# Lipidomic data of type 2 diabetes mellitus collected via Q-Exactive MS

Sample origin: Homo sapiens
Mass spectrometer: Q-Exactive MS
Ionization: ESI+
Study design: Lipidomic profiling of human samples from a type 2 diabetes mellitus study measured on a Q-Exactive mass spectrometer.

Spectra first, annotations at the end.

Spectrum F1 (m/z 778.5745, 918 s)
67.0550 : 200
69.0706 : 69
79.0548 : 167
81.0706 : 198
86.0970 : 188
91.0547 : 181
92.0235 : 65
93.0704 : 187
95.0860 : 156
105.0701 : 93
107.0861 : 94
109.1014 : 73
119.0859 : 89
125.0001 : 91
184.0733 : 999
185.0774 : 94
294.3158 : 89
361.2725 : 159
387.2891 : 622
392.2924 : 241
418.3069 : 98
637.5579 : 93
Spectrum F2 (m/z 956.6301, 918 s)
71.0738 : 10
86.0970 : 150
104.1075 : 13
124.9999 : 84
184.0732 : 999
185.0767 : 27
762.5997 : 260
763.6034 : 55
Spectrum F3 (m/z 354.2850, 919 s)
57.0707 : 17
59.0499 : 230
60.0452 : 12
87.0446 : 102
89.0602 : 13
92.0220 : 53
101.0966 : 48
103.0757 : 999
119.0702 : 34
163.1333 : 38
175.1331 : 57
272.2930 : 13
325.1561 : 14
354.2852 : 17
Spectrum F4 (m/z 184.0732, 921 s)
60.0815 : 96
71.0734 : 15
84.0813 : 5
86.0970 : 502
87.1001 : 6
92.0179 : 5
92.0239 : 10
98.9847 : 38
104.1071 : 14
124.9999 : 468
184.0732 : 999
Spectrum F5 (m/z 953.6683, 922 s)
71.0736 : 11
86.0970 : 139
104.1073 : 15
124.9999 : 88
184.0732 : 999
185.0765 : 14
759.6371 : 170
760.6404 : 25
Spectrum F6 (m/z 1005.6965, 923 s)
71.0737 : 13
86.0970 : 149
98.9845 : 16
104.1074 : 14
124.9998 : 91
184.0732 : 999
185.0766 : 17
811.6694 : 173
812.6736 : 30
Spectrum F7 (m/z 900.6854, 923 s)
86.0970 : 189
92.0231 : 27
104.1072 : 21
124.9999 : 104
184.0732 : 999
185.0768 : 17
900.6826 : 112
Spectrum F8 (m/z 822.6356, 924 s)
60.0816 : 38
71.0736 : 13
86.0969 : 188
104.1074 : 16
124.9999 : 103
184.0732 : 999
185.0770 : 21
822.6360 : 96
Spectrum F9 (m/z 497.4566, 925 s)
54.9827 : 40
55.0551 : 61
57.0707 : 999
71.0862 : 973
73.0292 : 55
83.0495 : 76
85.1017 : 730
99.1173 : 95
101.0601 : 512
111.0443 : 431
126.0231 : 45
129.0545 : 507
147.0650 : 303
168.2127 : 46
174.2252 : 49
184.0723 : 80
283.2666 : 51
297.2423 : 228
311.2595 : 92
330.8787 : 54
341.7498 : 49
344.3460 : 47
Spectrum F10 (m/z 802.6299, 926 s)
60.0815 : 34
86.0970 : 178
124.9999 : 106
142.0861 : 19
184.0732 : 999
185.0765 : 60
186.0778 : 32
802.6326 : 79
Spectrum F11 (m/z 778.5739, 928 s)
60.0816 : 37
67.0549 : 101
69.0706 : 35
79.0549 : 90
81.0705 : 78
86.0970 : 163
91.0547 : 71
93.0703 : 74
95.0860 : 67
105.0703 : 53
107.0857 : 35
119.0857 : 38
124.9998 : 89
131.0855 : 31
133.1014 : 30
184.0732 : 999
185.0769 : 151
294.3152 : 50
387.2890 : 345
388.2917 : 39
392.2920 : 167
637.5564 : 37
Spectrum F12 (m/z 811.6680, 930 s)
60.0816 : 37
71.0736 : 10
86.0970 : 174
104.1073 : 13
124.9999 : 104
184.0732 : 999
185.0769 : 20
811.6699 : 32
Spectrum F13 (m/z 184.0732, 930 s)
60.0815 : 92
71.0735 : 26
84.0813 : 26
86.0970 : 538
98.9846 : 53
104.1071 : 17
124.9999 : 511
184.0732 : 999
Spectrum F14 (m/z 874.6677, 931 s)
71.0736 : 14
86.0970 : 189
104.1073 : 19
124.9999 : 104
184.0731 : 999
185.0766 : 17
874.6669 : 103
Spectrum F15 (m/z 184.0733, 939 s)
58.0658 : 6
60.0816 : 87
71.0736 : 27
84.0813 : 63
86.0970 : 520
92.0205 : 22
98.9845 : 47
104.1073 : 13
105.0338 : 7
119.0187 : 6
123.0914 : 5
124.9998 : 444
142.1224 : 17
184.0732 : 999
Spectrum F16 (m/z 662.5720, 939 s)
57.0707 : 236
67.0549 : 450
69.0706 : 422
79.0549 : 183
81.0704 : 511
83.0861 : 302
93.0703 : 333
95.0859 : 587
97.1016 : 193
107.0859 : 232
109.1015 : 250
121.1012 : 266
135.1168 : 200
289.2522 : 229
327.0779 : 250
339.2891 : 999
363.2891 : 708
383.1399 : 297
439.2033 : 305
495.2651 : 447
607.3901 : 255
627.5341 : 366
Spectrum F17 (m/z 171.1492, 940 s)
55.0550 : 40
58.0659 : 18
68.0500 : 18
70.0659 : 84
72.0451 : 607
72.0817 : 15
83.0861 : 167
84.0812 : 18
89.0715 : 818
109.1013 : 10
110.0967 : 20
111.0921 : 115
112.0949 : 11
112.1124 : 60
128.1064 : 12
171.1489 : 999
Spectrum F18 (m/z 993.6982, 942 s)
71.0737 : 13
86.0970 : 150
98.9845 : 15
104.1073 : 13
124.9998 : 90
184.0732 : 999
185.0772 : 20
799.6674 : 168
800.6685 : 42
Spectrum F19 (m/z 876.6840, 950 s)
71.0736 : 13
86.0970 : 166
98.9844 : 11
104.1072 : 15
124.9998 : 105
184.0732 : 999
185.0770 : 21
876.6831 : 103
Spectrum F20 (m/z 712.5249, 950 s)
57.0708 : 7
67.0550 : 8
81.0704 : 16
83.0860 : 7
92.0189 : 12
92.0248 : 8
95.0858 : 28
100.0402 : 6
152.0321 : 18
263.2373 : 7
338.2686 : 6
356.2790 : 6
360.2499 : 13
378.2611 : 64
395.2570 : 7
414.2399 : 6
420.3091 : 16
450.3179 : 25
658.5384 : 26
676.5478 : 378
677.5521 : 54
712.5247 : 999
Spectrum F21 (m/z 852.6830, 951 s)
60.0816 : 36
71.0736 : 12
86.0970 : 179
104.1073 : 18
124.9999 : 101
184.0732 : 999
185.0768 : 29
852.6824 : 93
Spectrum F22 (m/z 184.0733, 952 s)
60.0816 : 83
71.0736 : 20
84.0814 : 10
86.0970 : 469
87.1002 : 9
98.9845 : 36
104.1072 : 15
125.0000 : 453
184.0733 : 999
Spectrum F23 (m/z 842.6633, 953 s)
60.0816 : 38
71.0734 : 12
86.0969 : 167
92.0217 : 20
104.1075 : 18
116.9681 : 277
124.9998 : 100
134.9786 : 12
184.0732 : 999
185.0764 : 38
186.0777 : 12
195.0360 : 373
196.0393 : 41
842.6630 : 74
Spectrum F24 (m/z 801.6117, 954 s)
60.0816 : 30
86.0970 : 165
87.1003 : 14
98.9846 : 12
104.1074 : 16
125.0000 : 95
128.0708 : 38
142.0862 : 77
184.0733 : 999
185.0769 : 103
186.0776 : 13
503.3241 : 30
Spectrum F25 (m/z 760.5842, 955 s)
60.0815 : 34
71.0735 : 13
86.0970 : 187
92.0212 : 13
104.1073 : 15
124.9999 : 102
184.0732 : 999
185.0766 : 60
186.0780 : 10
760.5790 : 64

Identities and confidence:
F1 (778.5745): The ion is C45H81NO7P+.
Peak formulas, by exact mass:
  637.5579 = C43H73O3+ (loss of C2H8NO4P)
  392.2924 = C20H43NO4P+
  294.3158 = C20H40N+
  184.0733 = C5H15NO4P+
  125.0001 = C2H6O4P+
  119.0859 = C9H11+
  109.1014 = C8H13+
  107.0861 = C8H11+
  105.0701 = C8H9+
  95.0860 = C7H11+
  93.0704 = C7H9+
  91.0547 = C7H7+
  86.0970 = C5H12N+
  81.0706 = C6H9+
  79.0548 = C6H7+
  69.0706 = C5H9+
  67.0550 = C5H7+
F2 (956.6301): No annotation.
F3 (354.2850): Likely formula C17H36O6 ([M+NH4]+, ion C17H40NO6+). Likely class: Organooxygen compounds.
Ranked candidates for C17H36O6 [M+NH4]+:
  CCCCOCCOCCOCOCCOCCOCCCC, p=0.42
  something else, p=0.58
Peak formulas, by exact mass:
  354.2852 = C17H40NO6+ (precursor)
  175.1331 = C9H19O3+ (loss of C8H21NO3)
  103.0757 = C5H11O2+
  101.0966 = C6H13O+
  87.0446 = C4H7O2+
  59.0499 = C3H7O+
F4 (184.0732): The ion is C5H15NO4P+. Possibly formed in the source.
Peak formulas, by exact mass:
  184.0732 = C5H15NO4P+ (precursor)
  124.9999 = C2H6O4P+ (loss of C3H9N)
  98.9847 = H4O4P+ (loss of C5H11N)
  86.0970 = C5H12N+ (loss of H3PO4)
  60.0815 = C3H10N+ (loss of C2H5O4P)
F5 (953.6683): Unassigned.
F6 (1005.6965): Unassigned.
F7 (900.6854): The ion is C54H95NO7P+.
Peak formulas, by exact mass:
  900.6826 = C54H95NO7P+ (precursor)
  184.0732 = C5H15NO4P+
  124.9999 = C2H6O4P+
  86.0970 = C5H12N+
F8 (822.6356): ether phosphatidylcholine; PC O-40:5; C48H88NO7P; [M+H]+.
Peak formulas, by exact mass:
  822.6360 = C48H89NO7P+ (precursor)
  184.0732 = C5H15NO4P+
  124.9999 = C2H6O4P+
  86.0969 = C5H12N+
F9 (497.4566): The ion is C31H61O4+.
Peak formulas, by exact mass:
  311.2595 = C19H35O3+ (loss of C12H26O)
  147.0650 = C6H11O4+
  129.0545 = C6H9O3+
  111.0443 = C6H7O2+
  101.0601 = C5H9O2+
  99.1173 = C7H15+
  85.1017 = C6H13+
  83.0495 = C5H7O+
  73.0292 = C3H5O2+
  71.0862 = C5H11+
  57.0707 = C4H9+
  55.0551 = C4H7+
F10 (802.6299): PC 37:1, C45H88NO8P, [M+H]+; phosphatidylcholine by its class-specific fragments. Sum composition; the individual chains are not resolved.
Peak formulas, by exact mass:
  802.6326 = C45H89NO8P+ (precursor)
  184.0732 = C5H15NO4P+
  124.9999 = C2H6O4P+
  86.0970 = C5H12N+
F11 (778.5739): The ion is C45H81NO7P+.
Peak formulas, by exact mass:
  184.0732 = C5H15NO4P+
  124.9998 = C2H6O4P+
  105.0703 = C8H9+
  95.0860 = C7H11+
  93.0703 = C7H9+
  91.0547 = C7H7+
  86.0970 = C5H12N+
  81.0705 = C6H9+
  79.0549 = C6H7+
  67.0549 = C5H7+
F12 (811.6680): SM 42:3;O2, C47H91N2O6P, [M+H]+; sphingomyelin by its class-specific fragments. Sum composition; the individual chains are not resolved.
Peak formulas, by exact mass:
  811.6699 = C47H92N2O6P+ (precursor)
  184.0732 = C5H15NO4P+
  124.9999 = C2H6O4P+
  86.0970 = C5H12N+
F13 (184.0732): The ion is C5H15NO4P+. Possibly formed in the source.
Peak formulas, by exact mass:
  184.0732 = C5H15NO4P+ (precursor)
  124.9999 = C2H6O4P+ (loss of C3H9N)
  98.9846 = H4O4P+ (loss of C5H11N)
  86.0970 = C5H12N+ (loss of H3PO4)
  84.0813 = C5H10N+ (loss of H5O4P)
  60.0815 = C3H10N+ (loss of C2H5O4P)
F14 (874.6677): Lipid: PC O-44:7 (C52H92NO7P, [M+H]+). Only the total of carbons and double bonds is known.
Peak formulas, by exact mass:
  874.6669 = C52H93NO7P+ (precursor)
  184.0731 = C5H15NO4P+
  124.9999 = C2H6O4P+
  86.0970 = C5H12N+
F15 (184.0733): The ion is C5H15NO4P+.
Peak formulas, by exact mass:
  184.0732 = C5H15NO4P+ (precursor)
  124.9998 = C2H6O4P+ (loss of C3H9N)
  98.9845 = H4O4P+ (loss of C5H11N)
  86.0970 = C5H12N+ (loss of H3PO4)
  84.0813 = C5H10N+ (loss of H5O4P)
  60.0816 = C3H10N+ (loss of C2H5O4P)
F16 (662.5720): Level 3: DG 18:1_20:3 | C41H72O5 | [M+NH4]+.
Peak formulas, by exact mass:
  135.1168 = C10H15+
  121.1012 = C9H13+
  109.1015 = C8H13+
  107.0859 = C8H11+
  97.1016 = C7H13+
  95.0859 = C7H11+
  93.0703 = C7H9+
  83.0861 = C6H11+
  81.0704 = C6H9+
  79.0549 = C6H7+
  69.0706 = C5H9+
  67.0549 = C5H7+
  57.0707 = C4H9+
F17 (171.1492): Likely formula C9H18N2O ([M+H]+, ion C9H19N2O+).
Ranked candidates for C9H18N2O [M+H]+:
  3-Cyclohexyl-1,1-dimethylurea, CN(C)C(=O)NC1CCCCC1, p=0.28
  something else, p=0.72
Peak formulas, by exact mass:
  171.1489 = C9H19N2O+ (precursor)
  112.1124 = C7H14N+ (loss of C2H5NO)
  111.0921 = C6H11N2+ (loss of C3H8O)
  89.0715 = C3H9N2O+ (loss of C6H10)
  83.0861 = C6H11+ (loss of C3H8N2O)
  72.0451 = C3H6NO+ (loss of C6H13N)
  70.0659 = C4H8N+ (loss of C5H11NO)
  55.0550 = C4H7+ (loss of C5H12N2O)
F18 (993.6982): Unassigned.
F19 (876.6840): ether phosphatidylcholine; PC O-44:6; C52H94NO7P; [M+H]+.
Peak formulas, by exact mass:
  876.6831 = C52H95NO7P+ (precursor)
  184.0732 = C5H15NO4P+
  124.9998 = C2H6O4P+
  86.0970 = C5H12N+
F20 (712.5249): No confident match or formula.
F21 (852.6830): [M+H]+ of PC O-42:4, C50H94NO7P (rule-based lipid annotation). Sum composition; the individual chains are not resolved.
Peak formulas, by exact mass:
  852.6824 = C50H95NO7P+ (precursor)
  184.0732 = C5H15NO4P+
  124.9999 = C2H6O4P+
  86.0970 = C5H12N+
F22 (184.0733): The ion is C5H15NO4P+.
Peak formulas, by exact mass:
  184.0733 = C5H15NO4P+ (precursor)
  125.0000 = C2H6O4P+ (loss of C3H9N)
  98.9845 = H4O4P+ (loss of C5H11N)
  86.0970 = C5H12N+ (loss of H3PO4)
  60.0816 = C3H10N+ (loss of C2H5O4P)
F23 (842.6633): Fragments are those of a phosphatidylcholine. Mass fits PC 40:2, C48H92NO8P, as [M+H]+. Sum composition; the individual chains are not resolved.
Peak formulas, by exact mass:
  842.6630 = C48H93NO8P+ (precursor)
  184.0732 = C5H15NO4P+
  124.9998 = C2H6O4P+
  86.0969 = C5H12N+
F24 (801.6117): The ion is C44H86N2O8P+. Another ion of the same compound would help confirm this.
Peak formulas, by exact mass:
  184.0733 = C5H15NO4P+
  142.0862 = C7H12NO2+
  125.0000 = C2H6O4P+
  86.0970 = C5H12N+
F25 (760.5842): Lipid: PC 34:1 (C42H82NO8P, [M+H]+). Only the total of carbons and double bonds is known.
Peak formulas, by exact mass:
  760.5790 = C42H83NO8P+ (precursor)
  184.0732 = C5H15NO4P+
  124.9999 = C2H6O4P+
  86.0970 = C5H12N+
